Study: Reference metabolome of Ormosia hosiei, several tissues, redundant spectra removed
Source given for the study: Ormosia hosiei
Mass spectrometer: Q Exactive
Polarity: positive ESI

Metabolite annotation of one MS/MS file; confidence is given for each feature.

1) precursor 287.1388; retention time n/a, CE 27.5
287.1386  628 [C16H19N2O3+ precursor]
270.1122  688 [C16H16NO3+ (loss of NH3)]
269.1283  328 [C16H17N2O2+ (loss of H2O)]
243.1491  569 [C15H19N2O+ (loss of CO2)]
242.1173  451 [C15H16NO2+ (loss of CH3NO)]
148.0756  485 [C9H10NO+]
147.0678  294 [C9H9NO+•]
146.0600  403 [C9H8NO+]
140.0704  275 [C7H10NO2+]
122.0602  316 [C7H8NO+]
119.0734  171 [C8H9N+•]
118.0654  999 [C8H8N+]
94.0656  138 [C6H8N+]
69.0706  142 [C5H9+]
Assignment: Composition C16H19N2O3+; not identified further.

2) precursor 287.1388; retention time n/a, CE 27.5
287.1392  538 [C16H19N2O3+ precursor]
270.1121  616 [C16H16NO3+ (loss of NH3)]
269.1282  300 [C16H17N2O2+ (loss of H2O)]
243.1491  553 [C15H19N2O+ (loss of CO2)]
242.1174  400 [C15H16NO2+ (loss of CH3NO)]
148.0756  440 [C9H10NO+]
147.0678  327 [C9H9NO+•]
146.0599  396 [C9H8NO+]
140.0705  207 [C7H10NO2+]
122.0602  221 [C7H8NO+]
119.0733  174 [C8H9N+•]
118.0653  999 [C8H8N+]
94.0656  145 [C6H8N+]
69.0706  127 [C5H9+]
Assignment: Composition C16H19N2O3+; not identified further.

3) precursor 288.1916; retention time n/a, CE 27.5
243.0654  54
157.0972  370 [C7H13N2O2+]
153.0183  57 [C7H5O4+]
147.0440  105 [C9H7O2+]
132.1020  186 [C6H14NO2+]
129.1023  948 [C6H13N2O+]
127.0391  470 [C6H7O3+]
99.0445  59 [C5H7O2+]
97.0291  66 [C5H5O2+]
86.0970  307 [C5H12N+]
85.0289  69 [C4H5O2+]
72.0815  999 [C4H10N+]
70.0659  48 [C4H8N+]
55.0551  70 [C4H7+]
Assignment: C13H26N3O4+; most likely C13H25N3O4 as [M+H]+. No structure assigned. Class: Carboxylic acids and derivatives.
Candidates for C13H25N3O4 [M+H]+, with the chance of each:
Gly-Val-Leu, CC(C)CC(NC(=O)C(NC(=O)CN)C(C)C)C(=O)O (0.31)
Gly-Val-Ile, CCC(C)C(NC(=O)C(NC(=O)CN)C(C)C)C(=O)O (0.07)
something else (0.62)

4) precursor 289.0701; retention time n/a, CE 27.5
289.0706  338 [C15H13O6+ precursor]
187.0243  46 [C7H7O6+]
169.0132  301 [C7H5O5+]
163.0393  27
153.0181  64 [C7H5O4+]
147.0439  96 [C9H7O2+]
127.0391  999 [C6H7O3+]
119.0495  28
109.1016  43
93.0703  24
91.0547  24
85.0290  59 [C4H5O2+]
81.0704  30
67.0549  24
Assignment: Ion formula probably C15H13O6+.

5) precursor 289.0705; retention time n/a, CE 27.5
289.0706  153 [C15H13O6+ precursor]
271.0598  197 [C15H11O5+ (loss of H2O)]
243.0651  591 [C14H11O4+ (loss of CH2O2)]
215.0701  675 [C13H11O3+ (loss of C2H2O3)]
197.0599  88 [C13H9O2+ (loss of C2H4O4)]
195.0286  81 [C9H7O5+ (loss of C6H6O)]
171.0288  175
167.0338  99 [C8H7O4+]
153.0182  999 [C7H5O4+]
149.0233  646 [C8H5O3+]
135.0439  70 [C8H7O2+]
127.0391  605 [C6H7O3+]
121.0286  92 [C7H5O2+]
107.0495  692 [C7H7O+]
Assignment: Tentative: Dihydrokaempferol (C15H12O6, [M+H]+), O=C1c2c(O)cc(O)cc2OC(c2ccc(O)cc2)C1O, or a close isomer. (Phenylpropanoids and polyketides / Flavonoids)

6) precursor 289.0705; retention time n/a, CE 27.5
289.0708  974 [C15H13O6+ precursor]
164.0704  191
163.0389  639 [C9H7O3+]
153.0544  166 [C8H9O3+]
153.0181  999 [C7H5O4+]
145.0282  105 [C9H5O2+]
135.0441  177 [C8H7O2+]
127.0390  990 [C6H7O3+]
123.0442  282 [C7H7O2+]
109.1016  100
107.0857  111
95.0860  129
93.0703  102 [C7H9+]
81.0705  181
Assignment: C15H13O6+; most likely C15H12O6 as [M+H]+. No structure assigned.
Candidates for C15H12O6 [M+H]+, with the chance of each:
2',3,4,4',6'-pentahydroxychalcone, O=C(C=Cc1ccc(O)c(O)c1)c1c(O)cc(O)cc1O (0.14)
Eriodictyol, O=C1CC(c2ccc(O)c(O)c2)Oc2cc(O)cc(O)c21 (0.14)
O=C1c2cc(O)cc(O)c2OCC1c1ccc(O)c(O)c1 (0.08)
something else (0.64)

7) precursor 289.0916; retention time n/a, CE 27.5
127.0390  999 [C6H7O3+]
85.0290  49 [C4H5O2+]
72.0815  25
Assignment: Composition C12H17O8+; not identified further.

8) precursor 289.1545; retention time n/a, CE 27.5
289.1544  999 [C16H21N2O3+ precursor]
271.1440  140 [C16H19N2O2+ (loss of H2O)]
245.1648  681 [C15H21N2O+ (loss of CO2)]
243.1491  138 [C15H19N2O+ (loss of CH2O2)]
202.1227  163 [C13H16NO+ (loss of C3H5NO2)]
200.1069  568 [C13H14NO+ (loss of C3H7NO2)]
174.0914  76 [C11H12NO+]
172.1118  78 [C12H14N+]
139.0389  118 [C7H7O3+]
136.1120  160 [C9H14N+]
135.0441  90 [C8H7O2+]
127.0391  71 [C6H7O3+]
123.0442  92 [C7H7O2+]
110.0603  81 [C6H8NO+]
Assignment: C16H21N2O3+; most likely C16H20N2O3 as [M+H]+. No structure assigned.

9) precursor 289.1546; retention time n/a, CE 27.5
289.1546  567 [C16H21N2O3+ precursor]
271.1442  145 [C16H19N2O2+ (loss of H2O)]
243.1492  37
164.0707  643 [C9H10NO2+]
148.0758  64 [C9H10NO+]
136.0757  40 [C8H10NO+]
134.0600  34
127.0391  999 [C6H7O3+]
124.0760  80 [C7H10NO+]
120.0811  86 [C8H10N+]
118.0654  36
91.0549  36
85.0291  54 [C4H5O2+]
81.0705  43 [C6H9+]
Assignment: Composition C16H21N2O3+; not identified further.

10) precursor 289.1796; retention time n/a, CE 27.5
289.1801  364 [C18H25O3+ precursor]
271.1691  114 [C18H23O2+ (loss of H2O)]
226.1223  88
173.1323  89 [C13H17+]
171.0803  90 [C12H11O+]
153.0181  104
149.0832  81
145.1013  96 [C11H13+]
127.0390  999 [C6H7O3+]
119.0856  102 [C9H11+]
109.1015  123 [C8H13+]
105.0702  85 [C8H9+]
85.0289  101 [C4H5O2+]
69.0343  85 [C4H5O+]
Assignment: Composition C18H25O3+; not identified further.

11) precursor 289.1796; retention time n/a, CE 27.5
289.1801  364 [C18H25O3+ precursor]
271.1691  114 [C18H23O2+ (loss of H2O)]
226.1223  88
173.1323  89 [C13H17+]
171.0803  90 [C12H11O+]
153.0181  104
149.0832  81
145.1013  96 [C11H13+]
127.0390  999 [C6H7O3+]
119.0856  102 [C9H11+]
109.1015  123 [C8H13+]
105.0702  85 [C8H9+]
85.0289  101 [C4H5O2+]
69.0343  85 [C4H5O+]
Assignment: Composition C18H25O3+; not identified further.

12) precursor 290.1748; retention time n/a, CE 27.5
290.1764  110 [C17H24NO3+ precursor]
244.1220  58
242.2472  70
231.1373  89 [C15H19O2+ (loss of C2H5NO)]
226.1111  53
138.0549  999 [C7H8NO2+]
111.0442  112 [C6H7O2+]
110.0603  263 [C6H8NO+]
93.0702  58 [C7H9+]
88.0761  75 [C4H10NO+]
81.0704  50 [C6H9+]
79.0548  55 [C6H7+]
67.0550  99 [C5H7+]
55.0550  46 [C4H7+]
Assignment: Composition C17H24NO3+; not identified further.

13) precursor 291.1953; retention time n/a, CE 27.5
291.1957  999 [C18H27O3+ precursor]
273.1849  596 [C18H25O2+ (loss of H2O)]
131.0855  242 [C10H11+]
123.0806  270 [C8H11O+]
119.0857  309 [C9H11+]
105.0702  354 [C8H9+]
95.0860  776 [C7H11+]
95.0496  233 [C6H7O+]
93.0703  435 [C7H9+]
91.0547  408 [C7H7+]
81.0705  664 [C6H9+]
79.0549  461 [C6H7+]
67.0550  434 [C5H7+]
55.0550  257 [C4H7+]
Assignment: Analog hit: FA 18:3;O2 | [M+H-H2O]+ | delta -2.0157 | -H2. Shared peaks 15, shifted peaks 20. That gives C18H27O3+. Treat the relationship as a lead only.

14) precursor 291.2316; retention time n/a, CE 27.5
291.2317  999 [C19H31O2+ precursor]
165.1274  210 [C11H17O+]
149.1324  210 [C11H17+]
135.1169  298 [C10H15+]
121.1014  317 [C9H13+]
109.0651  254 [C7H9O+]
107.0859  366 [C8H11+]
105.0702  134 [C8H9+]
95.0860  266 [C7H11+]
93.0704  517 [C7H9+]
91.0548  153 [C7H7+]
81.0706  386 [C6H9+]
79.0549  352 [C6H7+]
67.0550  257 [C5H7+]
Assignment: Composition C19H31O2+; not identified further. Class: Fatty Acyls.

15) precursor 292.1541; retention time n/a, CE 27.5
292.1541  202 [C16H22NO4+ precursor]
208.0685  21
207.0651  999 [C11H11O4+ (loss of C5H11N)]
179.0697  23
175.0389  547 [C10H7O3+]
157.0396  26
147.0440  324 [C9H7O2+]
119.0493  363 [C8H7O+]
91.0547  207 [C7H7+]
86.0970  25
55.0550  20
Assignment: Composition C16H22NO4+; not identified further. Class: Cinnamic acids and derivatives.

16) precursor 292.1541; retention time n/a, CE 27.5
292.1541  26 [C16H22NO4+ precursor]
207.0653  30
177.0547  62 [C10H9O3+]
147.0440  22
145.0283  29
112.0760  999 [C6H10NO+]
Assignment: Composition C16H22NO4+; not identified further.

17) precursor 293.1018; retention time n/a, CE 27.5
293.1037  120 [C15H17O6+ precursor]
275.0913  297 [C15H15O5+ (loss of H2O)]
257.0808  999 [C15H13O4+ (loss of 2 H2O)]
239.0702  679 [C15H11O3+ (loss of 3 H2O)]
229.0858  180 [C14H13O3+ (loss of CH2O2 + H2O)]
193.0495  69 [C10H9O4+]
183.0805  112 [C13H11O+]
177.0547  44 [C10H9O3+]
165.0701  59 [C13H9+]
163.0391  149 [C9H7O3+]
147.0441  63 [C9H7O2+]
137.0233  176 [C7H5O3+]
98.0969  57
72.0815  72
Assignment: C15H17O6+; most likely C15H16O6 as [M+H]+. No structure assigned.

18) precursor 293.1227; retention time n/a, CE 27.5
275.2003  122
153.0546  144 [C8H9O3+]
147.0652  135 [C6H11O4+]
129.0547  271 [C6H9O3+]
111.0444  235 [C6H7O2+]
107.0859  105 [C8H11+]
95.0497  91 [C6H7O+]
85.0290  999 [C4H5O2+]
83.0498  256 [C5H7O+]
75.0447  90 [C3H7O2+]
71.0499  349 [C4H7O+]
69.0342  90 [C4H5O+]
57.0344  120 [C3H5O+]
55.0551  104 [C4H7+]
Assignment: Composition C12H21O8+; not identified further.

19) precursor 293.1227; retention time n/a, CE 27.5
239.0916  130 [C12H15O5+ (loss of 3 H2O)]
153.0546  165 [C8H9O3+]
147.0649  111 [C6H11O4+]
129.0547  307 [C6H9O3+]
111.0444  290 [C6H7O2+]
109.1016  123 [C8H13+]
95.0859  134 [C7H11+]
85.0290  999 [C4H5O2+]
83.0498  292 [C5H7O+]
81.0704  140 [C6H9+]
75.0448  128 [C3H7O2+]
71.0499  348 [C4H7O+]
69.0341  111 [C4H5O+]
57.0344  113 [C3H5O+]
Assignment: Composition C12H21O8+; not identified further.

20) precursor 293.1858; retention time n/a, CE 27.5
293.1855  458 [C16H25N2O3+ precursor]
275.1383  52
189.1022  58 [C11H13N2O+]
177.0546  999 [C10H9O3+]
163.0390  368 [C9H7O3+]
149.0596  63 [C9H9O2+]
145.0284  621 [C9H5O2+]
135.0443  58 [C8H7O2+]
117.1388  91 [C6H17N2+]
117.0337  159 [C8H5O+]
114.1028  69
100.1125  78 [C6H14N+]
86.0970  68 [C5H12N+]
72.0815  74 [C4H10N+]
Assignment: C16H25N2O3+; most likely C16H24N2O3 as [M+H]+. No structure assigned.
Candidates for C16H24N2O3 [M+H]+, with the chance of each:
COc1cc(C=CC(=O)NCCCCCCN)ccc1O (in silico) (0.13)
CNCCCCCNC(=O)C=Cc1ccc(O)c(OC)c1 (in silico) (0.05)
something else (0.82)

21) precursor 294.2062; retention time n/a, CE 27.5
170.1540  25
137.0596  999 [C8H9O2+]
122.0363  58
81.0705  30
Assignment: Composition C17H28NO3+; not identified further. Class: Phenols.

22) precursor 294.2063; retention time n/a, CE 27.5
276.2042  20
141.1275  22
137.0597  999 [C8H9O2+]
122.0364  51
Assignment: Composition C17H28NO3+; not identified further. Class: Phenols.

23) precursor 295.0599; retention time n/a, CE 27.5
295.0599  999 [C17H11O5+ precursor]
277.0494  36 [C17H9O4+ (loss of H2O)]
267.0651  90 [C16H11O4+ (loss of CO)]
239.0702  85 [C15H11O3+ (loss of C2O2)]
221.0595  38 [C15H9O2+ (loss of C2H2O3)]
211.0751  35 [C14H11O2+ (loss of C3O3)]
183.0803  36
177.0183  110 [C9H5O4+]
173.0235  34
165.0699  39 [C13H9+]
109.1016  21
95.0860  30
91.0548  41
81.0705  39
Assignment: Composition C17H11O5+; not identified further.

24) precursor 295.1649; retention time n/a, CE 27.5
295.1652  70 [C15H23N2O4+ precursor]
277.1544  90 [C15H21N2O3+ (loss of H2O)]
259.1441  53 [C15H19N2O2+ (loss of 2 H2O)]
195.0292  25
172.0968  38
154.0861  33
124.0758  999 [C7H10NO+]
112.0761  40 [C6H10NO+]
106.0655  21
96.0813  168 [C6H10N+]
81.0704  29
81.0579  36
79.0548  38
Assignment: Composition C15H23N2O4+; not identified further.

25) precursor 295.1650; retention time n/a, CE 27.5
295.1656  77 [C15H23N2O4+ precursor]
277.1546  55 [C15H21N2O3+ (loss of H2O)]
259.1439  31
172.0967  39
154.0864  21
124.0758  999 [C7H10NO+]
112.0759  34
106.0654  21
96.0812  145 [C6H10N+]
81.0705  38
81.0579  32
79.0549  33
Assignment: Composition C15H23N2O4+; not identified further.

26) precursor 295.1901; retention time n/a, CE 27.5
295.1897  163 [C17H27O4+ precursor]
277.1798  394 [C17H25O3+ (loss of H2O)]
249.1848  92 [C16H25O2+ (loss of CH2O2)]
231.1742  82 [C16H23O+ (loss of CH2O2 + H2O)]
203.1792  49 [C15H23+ (loss of C2H4O4)]
147.1165  56 [C11H15+]
137.0597  999 [C8H9O2+]
111.0444  124 [C6H7O2+]
109.0652  120 [C7H9O+]
95.0860  71 [C7H11+]
81.0705  290 [C6H9+]
79.0549  58 [C6H7+]
69.0707  49 [C5H9+]
55.0186  54 [C3H3O+]
Assignment: C17H27O4+; most likely C17H26O4 as [M+H]+. No structure assigned.

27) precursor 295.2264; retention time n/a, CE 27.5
295.2265  475 [C18H31O3+ precursor]
277.2162  714 [C18H29O2+ (loss of H2O)]
265.1222  246
109.1014  429 [C8H13+]
107.0859  289 [C8H11+]
95.0859  798 [C7H11+]
93.0704  491 [C7H9+]
91.0547  247 [C7H7+]
83.0861  252 [C6H11+]
81.0705  978 [C6H9+]
79.0548  364 [C6H7+]
69.0706  329 [C5H9+]
67.0550  999 [C5H7+]
55.0551  336 [C4H7+]
Assignment: Composition C18H31O3+; not identified further.

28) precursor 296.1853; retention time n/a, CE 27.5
296.1857  999 [C16H26NO4+ precursor]
278.1752  106 [C16H24NO3+ (loss of H2O)]
254.1388  45 [C13H20NO4+ (loss of C3H6)]
169.0860  33 [C9H13O3+]
155.0702  641 [C8H11O3+]
127.0755  143 [C7H11O2+]
124.1122  225 [C8H14N+]
98.0969  176 [C6H12N+]
95.0496  357 [C6H7O+]
85.0654  63 [C5H9O+]
81.0706  39 [C6H9+]
70.0659  34 [C4H8N+]
67.0549  71 [C5H7+]
55.0186  48 [C3H3O+]
Assignment: Composition C16H26NO4+; not identified further.

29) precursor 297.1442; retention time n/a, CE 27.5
297.1443  872 [C14H21N2O5+ precursor]
280.1174  269 [C14H18NO5+ (loss of NH3)]
279.1335  132 [C14H19N2O4+ (loss of H2O)]
233.1287  131 [C13H17N2O2+ (loss of CH2O2 + H2O)]
167.0339  176 [C8H7O4+]
162.0915  124 [C10H12NO+]
151.0753  467 [C9H11O2+]
150.1277  999 [C10H16N+]
139.0389  186 [C7H7O3+]
109.0890  158
108.0810  116 [C7H10N+]
84.0815  129 [C5H10N+]
84.0450  118 [C4H6NO+]
72.0815  276 [C4H10N+]
Assignment: Ion formula probably C14H21N2O5+.

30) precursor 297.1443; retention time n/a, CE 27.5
297.1440  999 [C14H21N2O5+ precursor]
280.1180  239 [C14H18NO5+ (loss of NH3)]
279.1340  303 [C14H19N2O4+ (loss of H2O)]
233.1282  500 [C13H17N2O2+ (loss of CH2O2 + H2O)]
205.1336  189 [C12H17N2O+ (loss of C2H4O4)]
167.0338  165 [C8H7O4+]
151.0752  379 [C9H11O2+]
147.0437  121 [C9H7O2+]
139.0390  144 [C7H7O3+]
98.0605  135 [C5H8NO+]
84.0814  123 [C5H10N+]
72.0815  877 [C4H10N+]
70.0659  173 [C4H8N+]
55.0550  119 [C4H7+]
Assignment: C14H21N2O5+; most likely C14H20N2O5 as [M+H]+. No structure assigned.

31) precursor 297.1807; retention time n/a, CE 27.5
297.1807  774 [C15H25N2O4+ precursor]
279.1701  139 [C15H23N2O3+ (loss of H2O)]
255.1340  40 [C12H19N2O4+ (loss of C3H6)]
235.1806  37
194.1176  282 [C11H16NO2+]
154.0862  393 [C8H12NO2+]
150.1277  999 [C10H16N+]
135.0806  50 [C9H11O+]
124.1123  37
109.0889  89
108.0810  60 [C7H10N+]
98.0971  39
84.0452  38
70.0659  38
Assignment: Composition C15H25N2O4+; not identified further.

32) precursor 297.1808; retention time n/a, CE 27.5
297.1804  999 [C15H25N2O4+ precursor]
279.1701  251 [C15H23N2O3+ (loss of H2O)]
255.1336  124 [C12H19N2O4+ (loss of C3H6)]
194.1175  197 [C11H16NO2+]
154.0862  275 [C8H12NO2+]
150.1277  835 [C10H16N+]
136.0618  127
135.0801  51 [C9H11O+]
124.1122  139 [C8H14N+]
109.0888  83
108.0812  57 [C7H10N+]
98.0968  136 [C6H12N+]
72.0815  91 [C4H10N+]
70.0659  57 [C4H8N+]
Assignment: Composition C15H25N2O4+; not identified further.

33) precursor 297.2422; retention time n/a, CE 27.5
279.2317  999 [C18H31O2+ (loss of H2O)]
183.1379  328 [C11H19O2+]
125.0962  329 [C8H13O+]
109.1015  418 [C8H13+]
107.0860  349 [C8H11+]
97.1016  414 [C7H13+]
95.0860  632 [C7H11+]
93.0704  321 [C7H9+]
83.0861  313 [C6H11+]
81.0705  853 [C6H9+]
79.0549  338 [C6H7+]
69.0706  508 [C5H9+]
67.0550  734 [C5H7+]
55.0551  560 [C4H7+]
Assignment: Composition C18H33O3+; not identified further.
